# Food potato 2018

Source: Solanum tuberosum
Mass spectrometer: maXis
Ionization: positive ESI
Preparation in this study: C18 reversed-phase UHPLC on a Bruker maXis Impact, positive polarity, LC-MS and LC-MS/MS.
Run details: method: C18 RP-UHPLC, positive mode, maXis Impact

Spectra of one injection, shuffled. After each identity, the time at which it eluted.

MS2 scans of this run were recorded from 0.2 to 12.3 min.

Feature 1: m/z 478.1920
71.0507 6; 85.0296 18; 107.0496 14; 129.0549 12 C6H9O3+; 135.0436 61; 136.0468 7; 147.0656 9 C6H11O4+; 153.0544 100 C8H9O3+; 154.0576 10
Feature 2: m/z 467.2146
72.0823 5; 84.0821 5; 86.0971 11 C5H12N+; 110.0720 6 C5H8N3+; 120.0810 28; 127.0875 9 C6H11N2O+; 129.1031 29; 136.0774 9; 141.1008 7; 142.0862 25 C7H12NO2+
147.0421 5; 163.0387 5 C9H7O3+; 166.0863 49 C9H12NO2+; 167.0889 6; 169.0968 10 C8H13N2O2+; 187.1073 100 C8H15N2O3+; 188.1107 13; 207.1140 16; 215.1030 14 C9H15N2O4+; 227.1105 5
253.1177 24 C12H17N2O4+; 254.1206 5
Feature 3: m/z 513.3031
86.0974 28 C5H12N+; 125.0710 18 C6H9N2O+; 183.1491 50 C10H19N2O+; 184.1077 23 C8H14N3O2+; 189.1234 16 C8H17N2O3+; 195.0760 48 C9H11N2O3+; 199.1802 16 C11H23N2O+; 211.1440 39 C11H19N2O2+; 212.1029 49 C9H14N3O3+; 220.1443 27 C12H18N3O+
221.1284 21 C12H17N2O2+; 266.1497 82 C13H20N3O3+; 291.1332 23 C15H19N2O4+; 307.1766 27; 308.1605 100 C15H22N3O4+; 309.1631 18; 325.1867 100 C15H25N4O4+; 326.1898 18; 334.2119 17 C18H28N3O3+; 399.2586 14 C19H35N4O5+
438.2703 13 C21H36N5O5+ loss of C2H5NO2; 479.2495 13
Feature 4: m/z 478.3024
84.0816 28 C5H10N+; 86.0979 20; 103.0529 5; 120.0807 78; 121.0831 12; 129.1020 100; 130.1075 6; 147.1114 9; 199.1110 5 C14H15O+; 201.1232 38 C9H17N2O3+
202.1279 7; 218.1496 98 C9H20N3O3+; 219.1526 12; 233.1637 48; 242.1855 7 C12H24N3O2+; 261.1582 6; 272.0912 8; 318.0978 56; 319.1003 10; 331.2348 13 C15H31N4O4+
341.2214 6 C21H29N2O2+; 478.3006 24 C24H40N5O5+ (precursor)
Feature 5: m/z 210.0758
103.0545 37 C8H7+; 107.0476 5; 120.0808 100; 121.0840 6; 128.0499 12 C9H6N+ loss of CH6O4; 146.0605 23 C9H8NO+ loss of CH2O2 + H2O
Feature 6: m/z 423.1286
107.0494 5 C7H7O+; 121.0292 9 C7H5O2+; 135.0439 12 C8H7O2+; 139.0390 61 C7H7O3+; 140.0423 4; 149.0232 16 C8H5O3+; 149.0582 4; 167.0342 24 C8H7O4+; 175.0753 7 C11H11O2+; 177.0542 65 C10H9O3+
215.0703 25 C13H11O3+; 219.0646 11 C12H11O4+; 243.0644 20 C14H11O4+; 261.0756 100 C14H13O5+; 262.0796 15
Feature 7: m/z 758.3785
118.0845 21; 120.0798 86; 165.0999 30; 183.1099 36; 214.1173 42; 229.1150 100; 230.1170 24; 244.0895 28; 247.1261 34; 258.1051 40
276.1301 66; 326.1671 64; 327.1694 20; 343.1591 39 C23H20FN2+; 357.1749 45; 358.1333 27; 375.1830 47; 405.1722 28; 425.2361 39; 457.2004 48
522.2547 20; 538.3212 17
Feature 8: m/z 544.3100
86.0970 11 C5H12N+; 110.0723 10; 130.0502 7 C5H8NO3+; 143.1191 6; 147.0756 30 C5H11N2O3+; 163.0391 17 C9H7O3+; 171.1122 17 C8H15N2O2+; 172.0712 14 C6H10N3O3+; 200.1397 21 C9H18N3O2+; 222.1127 19 C12H16NO3+
240.1341 12 C11H18N3O3+; 260.1625 14 C12H18N7+; 285.1551 100; 286.1452 13 C17H20NO3+; 353.2173 10; 370.2417 17; 384.1073 24; 393.9085 7; 398.2380 12 C18H32N5O5+; 426.9193 8
540.8061 7; 544.3142 8 C23H42N7O8+ (precursor)
Feature 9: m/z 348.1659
85.0298 15; 97.0288 8 C5H5O2+; 112.1105 7; 123.0446 57 C7H7O2+; 129.1026 6; 129.1392 5; 136.0559 6; 145.0519 9; 151.0758 100 C9H11O2+; 152.0773 6
154.0858 7 C8H12NO2+; 165.0540 7 C9H9O3+; 222.1120 32 C12H16NO3+; 293.1922 6
Feature 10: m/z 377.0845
85.0297 6; 95.0507 10; 123.0441 14 C7H7O2+; 129.1022 6; 130.0502 5; 135.0427 6; 140.0465 100 C7H8O3+•; 141.0492 6; 145.0488 7 C6H9O4+; 155.0713 68
159.1130 27; 160.1161 5; 163.0387 33 C9H7O3+; 173.0812 7 C8H13O4+; 181.0509 12; 187.1052 6; 199.0590 61 C9H11O5+; 200.0640 9; 215.0518 13 C7H12NaO6+; 219.0190 6

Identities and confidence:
1 (478.1920): Level 3: related to the [M+NH4]+ ion of 4-Acetyl-2-methoxyphenyl 6-O-(6-deoxy-alpha-L-mannopyranosyl)-beta-D-glucopyranoside, COc1cc(C(C)=O)ccc1OC1OC(COC2OC(C)C(O)C(O)C2O)C(O)C(O)C1O, with -CH2 (-14.0157 Da). That gives C20H28O12 ([M+NH4]+). Treat the relationship as a lead only. Eluted at 1.26 min.
2 (467.2146): C21H31N4O8+; most likely C21H30N4O8 as [M+H]+. No structure assigned. Likely class: Polypeptides. Eluted at 2.97 min.
Ranked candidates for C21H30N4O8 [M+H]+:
  CC(C)C(NC(=O)C(N)CC(=O)O)C(=O)NC(CO)C(=O)NC(Cc1ccccc1)C(=O)O (in silico): 0.17
  O=CNC(CCCCNCC(=O)O)C(=O)NC(CO)C(=O)NC(Cc1ccccc1)C(=O)O (in silico): 0.03
  not listed: 0.80
3 (513.3031): C23H41N6O7+; most likely C23H40N6O7 as [M+H]+. No structure assigned. Likely class: Polypeptides. Eluted at 3.05 min.
4 (478.3024): C24H40N5O5+; most likely C24H39N5O5 as [M+H]+. No structure assigned. Likely class: Polypeptides. (p = 0.99). Eluted at 1.83 min.
Ranked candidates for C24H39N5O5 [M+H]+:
  CCC(C)C(NC(=O)C(N)Cc1ccccc1)C(=O)NC(CCCCN)C(=O)NC(C)C(=O)O (in silico): 0.13
  CC(C)CC(NC(=O)C(N)Cc1ccccc1)C(=O)NC(CCCCN)C(=O)NC(C)C(=O)O (in silico): 0.07
  not listed: 0.80
5 (210.0758): The ion is C10H12NO4+. Likely class: Carboxylic acids and derivatives. Eluted at 2.63 min.
6 (423.1286): C20H23O10+; most likely C20H22O10 as [M+H]+. No structure assigned. Likely class: Stilbenes. (p = 0.97). Eluted at 1.86 min.
Ranked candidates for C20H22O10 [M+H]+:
  O=C(Cc1ccc(O)cc1)c1c(O)cc(OC2OC(CO)C(O)C(O)C2O)cc1O (in silico): 0.08
  O=C(Cc1ccc(O)cc1)c1c(O)cc(O)cc1OC1OC(CO)C(O)C(O)C1O (in silico): 0.05
  not listed: 0.87
7 (758.3785): Ion C39H49FN9O6+; neutral C39H48FN9O6, RDBE 20; structure open. Eluted at 4.66 min.
8 (544.3100): C23H42N7O8+; most likely C23H41N7O8 as [M+H]+. No structure assigned. Eluted at 2.28 min.
9 (348.1659): The ion is C15H26NO8+. (p = 1.00). Eluted at 1.73 min.
10 (377.0845): C16H18NaO9+; most likely C16H18O9 as [M+Na]+. No structure assigned. Another ion of the same compound would help confirm this. (p = 0.92). Eluted at 0.97 min.
